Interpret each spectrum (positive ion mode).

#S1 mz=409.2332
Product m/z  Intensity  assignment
61.0401  0.03
100.0757  1.00  C5H10NO+
163.0756  0.03
169.1336  0.59  C9H17N2O+
170.1373  0.03
201.1235  0.06  C9H17N2O3+
292.1535  0.03
391.2230  0.24  C21H31N2O5+ (H2O lost)
392.2261  0.03
409.2337  0.23  C21H33N2O6+ precursor
Which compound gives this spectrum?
Best formula C21H32N2O6 as [M+H]+; not identified further. Eluted at 1.9 min.

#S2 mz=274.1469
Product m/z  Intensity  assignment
61.0401  0.14
67.0546  0.03
71.0496  0.03
86.0966  0.02
91.0543  0.02
93.0699  0.30  C7H9+
95.0490  0.05  C6H7O+
95.0854  0.10  C7H11+
97.0647  0.05  C6H9O+
107.0855  0.33  C8H11+
109.1011  0.08  C8H13+
113.0597  0.08  C6H9O2+
114.0634  0.02
116.0701  0.04  C5H10NO2+
122.0271  0.06  C3H8NO2S+
135.1168  1.00  C10H15+
136.1197  0.03
145.0486  0.02
153.1274  0.13  C10H17O+
210.0500  0.06
211.0426  0.03
213.1124  0.03
256.1162  0.02
Identity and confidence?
Ion formula C13H24NO3S+; adduct and structure open. Eluted at 1.8 min.

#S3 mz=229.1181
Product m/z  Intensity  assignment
69.0701  0.05  C5H9+
70.0290  0.03
70.0654  0.22  C4H8N+
86.0965  0.62  C5H12N+
87.0552  0.02
99.0553  0.04  C4H7N2O+
109.0648  0.02
112.1119  0.04
113.1073  0.03
115.0501  0.28  C4H7N2O2+
116.0705  1.00  C5H10NO2+
117.0738  0.02
130.0500  0.02
132.0653  0.02
137.0596  0.03
138.0913  0.11  C8H12NO+ (C2H5NO3 lost)
141.1024  0.02
142.0861  0.03
155.1178  0.45  C8H15N2O+ (C2H2O3 lost)
158.9879  0.08
166.0862  0.02
170.0811  0.10  C8H12NO3+ (C2H5NO lost)
183.1127  0.49  C9H15N2O2+ (CH2O2 lost)
184.0969  0.03
184.1160  0.03
201.0092  0.05
211.1073  0.02
229.1203  0.04  C10H17N2O4+ precursor
Which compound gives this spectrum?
C10H17N2O4+; most likely C10H16N2O4 as [M+H]+. No structure assigned. Likely class: Carboxylic acids and derivatives. Eluted at 1.0 min.

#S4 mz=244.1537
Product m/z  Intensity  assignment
60.0811  0.03  C3H10N+
61.0400  0.05
83.0492  0.15  C5H7O+
84.0809  0.15
85.0284  1.00  C4H5O2+
98.0964  0.06
101.0597  0.05  C5H9O2+
114.0659  0.02
130.0498  0.02
140.1068  0.02
157.1339  0.03
185.0807  0.25  C9H13O4+ (C3H9N lost)
199.1435  0.05
244.1535  0.21  C12H22NO4+ precursor
Best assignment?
[M]+ of CAR 5:1, C12H22NO4; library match, given at the level the spectrum supports. Double-bond position and branching are not determined. Class: acylcarnitine. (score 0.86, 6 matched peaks). Eluted at 1.1 min.

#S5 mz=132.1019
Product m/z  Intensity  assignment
56.9653  0.05
61.0401  0.08
68.0077  0.04
69.0338  0.08  C4H5O+ (C2H9NO lost)
69.0702  0.06  C5H9+ (CH5NO2 lost)
72.0446  0.04  C3H6NO+ (C3H8O lost)
72.9374  0.04
73.0287  0.02
77.0130  0.17
86.0181  0.07
86.0602  0.06  C4H8NO+ (C2H6O lost)
86.0965  1.00  C5H12N+ (CH2O2 lost)
87.0440  0.04
87.0997  0.03
90.0550  0.06  C3H8NO2+ (C3H6 lost)
97.0284  0.07
98.0234  0.02
100.0201  0.03
114.0550  0.06
114.0914  0.03
132.1018  0.06  C6H14NO2+ precursor
Identity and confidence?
C6H14NO2+; most likely C6H13NO2 as [M+H]+. No structure assigned. Likely class: Carboxylic acids and derivatives. Eluted at 2.1 min.

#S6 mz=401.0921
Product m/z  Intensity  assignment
61.0110  0.21  C2H5S+
67.0545  0.25  C5H7+
70.0654  0.04
71.0495  0.24  C4H7O+
85.0285  0.14  C4H5O2+
95.0491  0.47  C6H7O+
97.0283  0.03
100.0755  0.10
101.0418  0.08  C5H9S+
113.0596  0.86  C6H9O2+
114.0658  0.09
115.0578  0.26
132.0442  0.22  C8H6NO+
141.0180  0.11
143.0525  0.71
144.0553  0.04
150.0554  0.03
159.0473  0.19
161.0631  0.45
169.1337  0.03
177.0583  0.09
207.0508  1.00
208.0539  0.07
211.1077  0.07
218.9699  0.03
225.0613  0.31  C9H10FN4S+
225.1097  0.08
319.0834  0.04
Best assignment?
Precursor ion composition C16H14FN8O2S+; no structure assigned. Eluted at 0.7 min.

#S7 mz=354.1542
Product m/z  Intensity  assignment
60.0812  0.09  C3H10N+
69.0702  0.02
85.0284  0.07  C4H5O2+
114.0663  0.04
116.0703  0.04
120.0807  0.03
143.0815  0.02
144.1020  0.04  C7H14NO2+
151.0390  1.00  C8H7O3+
152.0423  0.03
161.0923  0.02
166.0866  0.02
175.0788  0.07
189.0871  0.02
211.0602  0.03
354.1550  0.47  C17H24NO7+ precursor
What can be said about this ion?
Ion formula C17H24NO7+; adduct and structure open. Eluted at 1.8 min.

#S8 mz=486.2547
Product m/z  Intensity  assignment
72.0810  0.03
84.0444  0.11  C4H6NO+
84.0808  0.46  C5H10N+
86.0965  0.02
129.1021  1.00  C6H13N2O+
130.1056  0.02
147.1125  0.05  C6H15N2O2+
229.1541  0.03
240.1335  0.05  C11H18N3O3+
246.1804  0.05  C11H24N3O3+
387.1873  0.05  C16H27N4O7+ (C5H9NO lost)
486.2560  0.25  C21H36N5O8+ precursor
What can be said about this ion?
Ion formula C21H36N5O8+; adduct and structure open. Eluted at 0.7 min.

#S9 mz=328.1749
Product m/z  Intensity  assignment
60.0812  0.18  C3H10N+
61.0401  0.03
79.0546  0.05  C6H7+
85.0285  1.00  C4H5O2+
86.0318  0.02
86.0964  0.03
89.0598  0.03
93.0700  0.03
107.0493  0.07  C7H7O+
107.0858  0.09  C8H11+
114.0664  0.07
121.0648  0.17  C8H9O+
121.1012  0.03
139.0755  0.07  C8H11O2+
144.1025  0.06  C7H14NO2+
149.0601  0.06  C9H9O2+
152.0706  0.13  C8H10NO2+
153.1024  0.06
167.0707  0.13  C9H11O3+
168.1020  0.07  C9H14NO2+
176.0835  0.11  C11H12O2+•
181.0493  0.32  C9H9O4+
183.0338  0.03
187.0770  0.02
207.1018  0.24  C12H15O3+
219.1054  0.03
251.0920  0.10  C13H15O5+ (C3H11NO lost)
328.1765  0.67  C16H26NO6+ precursor
What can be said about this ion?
C16H26NO6+; most likely C16H25NO6 as [M+H]+. No structure assigned. Likely class: Fatty Acyls. Eluted at 2.1 min.

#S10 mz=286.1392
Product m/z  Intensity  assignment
56.0500  0.05  C3H6N+
60.0812  0.03
61.0401  0.08
70.0655  0.05  C4H8N+
81.0699  0.04  C6H9+
83.0493  0.15  C5H7O+
84.0811  0.05  C5H10N+
85.0285  0.14  C4H5O2+
85.0648  0.03
86.0965  1.00  C5H12N+
92.9828  0.18  CHO5+
99.0552  0.31  C4H7N2O+
99.0806  0.06  C6H11O+
122.0269  0.07
123.0441  0.10  C7H7O2+
127.0502  0.83  C5H7N2O2+
127.0755  0.03
130.0501  0.08  C5H8NO3+
155.0339  0.08  C7H7O4+
155.0453  0.15  C6H7N2O3+
165.0039  0.86
166.0067  0.03
172.0720  0.15  C6H10N3O3+
181.0970  0.08  C9H13N2O2+
198.1245  0.03
211.1086  0.03
240.1343  0.83  C11H18N3O3+ (CH2O2 lost)
241.1370  0.03
Best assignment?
Ion formula C12H20N3O5+; adduct and structure open. Likely class: Carboxylic acids and derivatives. Eluted at 1.1 min.

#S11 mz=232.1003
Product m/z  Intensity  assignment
61.0400  0.27
69.0702  0.93  C5H9+
76.0218  0.10  C2H6NS+
84.0445  0.41  C4H6NO+
85.0285  0.24  C4H5O2+
88.0393  0.21  C3H6NO2+
93.0698  0.10  C7H9+
101.0420  0.19  C5H9S+
107.0856  0.08  C8H11+
122.0270  0.52  C3H8NO2S+
126.0912  0.08  C7H12NO+
127.0577  0.29  C7H11S+
130.0499  1.00  C5H8NO3+
144.0824  0.09
151.0757  0.04  C9H11O2+ (CH7NOS lost)
158.0829  0.07
158.0963  0.21
162.0222  0.10  C5H8NO3S+ (C5H10 lost)
164.0373  0.08  C5H10NO3S+ (C5H8 lost)
172.0761  0.08
173.0629  0.24  C8H13O2S+ (C2H5NO lost)
186.0938  0.04  C9H16NOS+ (CH2O2 lost)
187.1233  0.09
188.0704  0.04
189.1023  0.14
190.0891  0.10  C8H16NO2S+ (C2H2O lost)
214.0858  0.24
214.1436  0.07
Annotation?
C10H18NO3S+; most likely C10H17NO3S as [M+H]+. No structure assigned. Likely class: Carboxylic acids and derivatives. Eluted at 2.1 min.

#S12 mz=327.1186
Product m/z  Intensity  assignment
57.0339  0.03
60.0812  0.04
73.0287  0.05  C3H5O2+
85.0285  0.26  C4H5O2+
120.0443  1.00  C7H6NO+
121.0476  0.05
132.0443  0.44  C8H6NO+
133.0479  0.10
134.0602  0.05  C8H8NO+
138.0547  0.03
150.0551  0.05  C8H8NO2+
151.0387  0.05  C8H7O3+
152.0704  0.03
162.0548  0.04  C9H8NO2+
165.0548  0.10  C9H9O3+
185.0442  0.04  C8H9O5+
195.0761  0.27  C9H11N2O3+
198.0549  0.04  C12H8NO2+
Which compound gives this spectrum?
C14H19N2O7+; most likely C14H18N2O7 as [M+H]+. No structure assigned. Eluted at 1.0 min.

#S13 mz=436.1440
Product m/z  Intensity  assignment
61.0400  0.74
67.0546  0.16  C5H7+
105.0336  0.11  C7H5O+
106.0654  0.11  C7H8N+
122.0600  0.18  C7H8NO+
132.0444  0.09  C8H6NO+
134.0604  0.33  C8H8NO+
136.0392  0.18  C7H6NO2+
150.0548  0.51  C8H8NO2+
151.0389  0.21  C8H7O3+
178.0499  1.00  C9H8NO3+
179.0341  0.43  C9H7O4+
182.0450  0.39  C8H8NO4+
192.0654  0.19  C10H10NO3+
194.0188  0.20
196.0604  0.74  C9H10NO4+
215.0223  0.21
220.0607  0.21  C11H10NO4+
224.0488  0.10
225.0424  0.25  C13H7NO3+•
238.0705  0.69  C11H12NO5+
254.0337  0.09
257.9805  0.27
280.0809  0.21
298.0916  0.09  C13H16NO7+
316.1014  0.08  C13H18NO8+
340.1032  0.09  C15H18NO8+ (C2H8O4 lost)
400.1248  0.18  C17H22NO10+ (2 H2O lost)
Identity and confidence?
C17H26NO12+; most likely C17H25NO12 as [M+H]+. No structure assigned. Eluted at 1.4 min.
Chance of each structure for C17H25NO12 [M+H]+: CC(=O)NC1C(O)CC(O)(C(=O)O)OC1C(OC(C)=O)C(COC(C)=O)OC(C)=O 0.27 | CC(=O)NC1C(OC(C)=O)CC(O)(C(=O)O)OC1C(OC(C)=O)C(O)COC(C)=O 0.16 | CC(=O)NC1C(OC(C)=O)CC(O)(C(=O)O)OC1C(O)C(COC(C)=O)OC(C)=O 0.03 | not listed 0.54

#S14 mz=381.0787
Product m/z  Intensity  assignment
110.0713  0.03
114.0661  0.05
136.0616  0.18
138.0526  0.03
156.0767  0.04
181.0105  0.05  C6H6NaO5+
199.0210  0.21  C6H8NaO6+
205.0471  1.00  C9H10NaO4+
206.0490  0.07
381.0786  0.10  C15H18NaO10+ precursor
Identity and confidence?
C15H18NaO10+; most likely C15H18O10 as [M+Na]+. No structure assigned. Eluted at 0.6 min.

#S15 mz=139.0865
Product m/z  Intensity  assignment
56.9652  0.03
61.0400  0.03
79.0544  0.02
80.0496  0.04  C5H6N+ (C2H5NO lost)
83.0492  0.03
94.0651  0.05  C6H8N+ (CH3NO lost)
95.0492  0.03
96.0682  0.03
98.0236  0.09
109.0760  0.20  C6H9N2+ (CH2O lost)
110.0600  0.04
111.0552  0.04
116.9972  0.03
120.0444  0.05
121.0396  0.13
121.0759  1.00  C7H9N2+ (H2O lost)
122.0600  0.12  C7H8NO+ (NH3 lost)
122.0791  0.05
135.0075  0.04
139.0865  0.81  C7H11N2O+ precursor
What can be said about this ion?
C7H11N2O+; most likely C7H10N2O as [M+H]+. No structure assigned. Eluted at 0.7 min.

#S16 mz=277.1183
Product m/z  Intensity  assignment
61.0400  0.19
81.0336  0.04
84.0445  0.28  C4H6NO+
84.0809  0.20  C5H10N+
85.0282  0.08  C4H5O2+
85.0650  0.04
107.0854  0.04  C8H11+
112.0754  0.04
117.0695  0.04  C9H9+
120.0808  1.00  C8H10N+
123.0442  0.04  C7H7O2+
126.0911  0.11  C7H12NO+
130.0498  0.05  C5H8NO3+
130.0858  0.19  C6H12NO2+
159.0804  0.11  C11H11O+
163.0757  0.09  C10H11O2+
172.0967  0.18  C8H14NO3+
177.0908  0.14  C11H13O2+
181.0864  0.18  C10H13O3+ (C4H4N2O lost)
186.0914  0.13  C12H12NO+ (C2H5NO3 lost)
188.0704  0.04  C11H10NO2+ (C3H7NO2 lost)
195.1016  0.04  C11H15O3+ (C3H2N2O lost)
205.0855  0.10  C12H13O3+ (C2H4N2O lost)
217.1077  0.05
223.0966  0.15  C12H15O4+ (C2H2N2 lost)
231.1130  0.45  C13H15N2O2+ (CH2O2 lost)
241.1060  0.18
259.1082  0.26  C14H15N2O3+ (H2O lost)
Which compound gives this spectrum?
C14H17N2O4+; most likely C14H16N2O4 as [M+H]+. No structure assigned. Likely class: Carboxylic acids and derivatives. Eluted at 2.0 min.
Chance of each structure for C14H16N2O4 [M+H]+: 3-(5-benzyl-3,6-dioxopiperazin-2-yl)propanoic acid, O=C(O)CCC1NC(=O)C(Cc2ccccc2)NC1=O 0.44 | not listed 0.56

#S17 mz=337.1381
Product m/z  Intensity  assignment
100.0755  0.09  C5H10NO+
114.0659  0.08
120.0808  0.64  C8H10N+
130.0651  0.30  C9H8N+
132.0808  0.26  C9H10N+
142.0499  0.16  C6H8NO3+
144.0807  0.21  C10H10N+
146.0599  0.50  C9H8NO+
156.0809  0.28  C11H10N+
162.0549  0.63  C9H8NO2+
168.0809  0.20  C12H10N+
169.1334  0.07  C9H17N2O+
183.0914  0.11  C12H11N2+
188.0549  0.25  C7H10NO5+
188.0704  1.00  C11H10NO2+
202.0853  0.13  C12H12NO2+
210.0914  0.10  C14H12NO+
228.1015  0.10  C14H14NO2+
229.0971  0.90  C13H13N2O2+
235.1078  0.48  C12H15N2O3+
246.1119  0.15  C14H16NO3+ (C2H5NO3 lost)
271.1068  0.12  C15H15N2O3+ (CH6O3 lost)
279.1332  0.21  C14H19N2O4+ (C2H2O2 lost)
283.1071  0.09  C16H15N2O3+ (3 H2O lost)
301.1175  0.27  C16H17N2O4+ (2 H2O lost)
302.1010  0.50  C16H16NO5+ (H2O + NH3 lost)
319.1288  0.28  C16H19N2O5+ (H2O lost)
337.1395  0.08  C16H21N2O6+ precursor
Which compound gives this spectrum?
C16H21N2O6+; most likely C16H20N2O6 as [M+H]+. No structure assigned. Eluted at 0.9 min.

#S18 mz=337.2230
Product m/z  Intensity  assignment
61.0400  0.04
72.0448  0.02
73.0286  0.02
85.0286  0.07  C4H5O2+
100.0757  0.52  C5H10NO+
104.0705  0.03
114.0662  1.00  C4H8N3O+
120.0113  0.05
162.0549  0.34  C9H8NO2+
175.0784  0.04
194.0921  0.03
221.1286  0.38  C12H17N2O2+
222.1320  0.02
254.0336  0.02
319.2115  0.03
337.2230  0.42  C17H29N4O3+ precursor
Best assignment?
Best ion formula, uncertain: C17H29N4O3+. Eluted at 2.0 min.

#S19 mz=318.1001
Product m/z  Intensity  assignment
60.0812  0.21  C3H10N+
72.0810  0.09  C4H10N+
83.0855  0.17  C6H11+
85.0285  1.00  C4H5O2+
87.0441  0.16  C4H7O2+
93.0700  0.12  C7H9+
95.0127  0.17  C5H3O2+
105.0699  0.18  C8H9+
111.0802  0.15  C7H11O+
113.0232  0.09  C5H5O3+
123.0440  0.21  C7H7O2+
133.0647  0.18  C9H9O+
135.0805  0.12  C9H11O+
139.0753  0.35  C8H11O2+
144.1018  0.09  C7H14NO2+
150.0914  0.10  C9H12NO+
151.0753  0.28  C9H11O2+
153.9992  0.11
157.0860  0.89  C8H13O3+
159.1129  0.17
167.0522  0.11  C9H11OS+
175.0965  0.34  C8H15O4+
179.0702  0.51  C10H11O3+
183.0474  0.12  C9H11O2S+
214.1073  0.09  C10H16NO4+
241.1074  0.10  C12H17O5+ (CH3NOS lost)
259.1175  0.22  C12H19O6+ (CHNS lost)
318.1006  0.56  C13H20NO6S+ precursor
Best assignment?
Best ion formula, uncertain: C13H20NO6S+. Eluted at 2.1 min.

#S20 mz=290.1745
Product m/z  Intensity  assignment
61.0401  0.04
70.0291  0.13  C3H4NO+
70.0654  0.03
71.0494  0.03
82.0653  0.07  C5H8N+
84.0809  0.23  C5H10N+
86.0965  0.86  C5H12N+
87.0998  0.08
88.0393  0.20  C3H6NO2+
98.0964  0.03
100.0757  0.13  C5H10NO+
107.0491  0.43  C7H7O+
111.0803  0.04  C7H11O+
123.0803  0.03
128.0704  0.04  C6H10NO2+
130.0499  0.09  C5H8NO3+
132.1019  0.26  C6H14NO2+
133.1049  0.04
140.1067  0.03
155.1181  0.05
158.0449  0.13
201.1234  0.12
217.1220  0.12  C14H17O2+ (C3H7NO lost)
228.1380  0.03
246.1488  0.44  C15H20NO2+ (C2H4O lost)
247.1287  0.05
272.1644  0.07  C17H22NO2+ (H2O lost)
290.1747  1.00  C17H24NO3+ precursor
Annotation?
Ion formula C17H24NO3+; adduct and structure open. Eluted at 2.0 min.

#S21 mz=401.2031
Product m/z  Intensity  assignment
61.0400  0.06
70.0654  0.09  C4H8N+
86.0965  1.00  C5H12N+
114.0661  0.07  C4H8N3O+
116.0705  0.59  C5H10NO2+
145.0605  0.04  C5H9N2O3+
173.0556  0.08  C6H9N2O4+
225.1095  0.08
241.1187  0.04
258.1446  0.11  C11H20N3O4+
286.1393  0.05  C12H20N3O5+
Best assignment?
C17H29N4O7+; most likely C17H28N4O7 as [M+H]+. No structure assigned. Eluted at 2.1 min.

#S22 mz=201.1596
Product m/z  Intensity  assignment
57.0339  0.04  C3H5O+
72.0810  0.14  C4H10N+
86.0602  0.06  C4H8NO+
86.0965  0.42  C5H12N+
95.0855  0.06  C7H11+
109.1013  0.05  C8H13+ (C2H8N2O2 lost)
114.1276  0.08  C7H16N+ (C3H5NO2 lost)
116.9745  0.18
119.0855  0.07  C9H11+ (CH10N2O2 lost)
123.0801  0.05  C8H11O+ (C2H10N2O lost)
128.1069  1.00  C7H14NO+ (C3H7NO lost)
132.9694  0.58
134.9852  0.09
137.0960  0.16  C9H13O+ (CH8N2O lost)
138.0910  0.04  C8H12NO+ (C2H9NO lost)
139.0390  0.07
141.1107  0.06
142.1225  0.16  C8H16NO+ (C2H5NO lost)
145.1335  0.97  C7H17N2O+ (C3H4O lost)
150.9801  0.28
155.1064  0.05  C9H15O2+ (CH6N2 lost)
158.9878  0.09
159.1492  0.17  C8H19N2O+ (C2H2O lost)
160.0756  0.04
160.9644  0.19
165.0909  0.07
178.9749  0.22
201.1597  0.22  C10H21N2O2+ precursor
What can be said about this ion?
C10H21N2O2+; most likely C10H20N2O2 as [M+H]+. No structure assigned. Likely class: Carboxylic acids and derivatives. Eluted at 1.2 min.

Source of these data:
Sample origin: Homo sapiens
Acquired on: Q Exactive
Sample: clinical group: no diabetes, overweight; material: urine; method: C18 RP-UHPLC, positive mode, Q Exactive
Project: IIN - Seed Urine Data
Keywords: Urine, Diabetes, Human
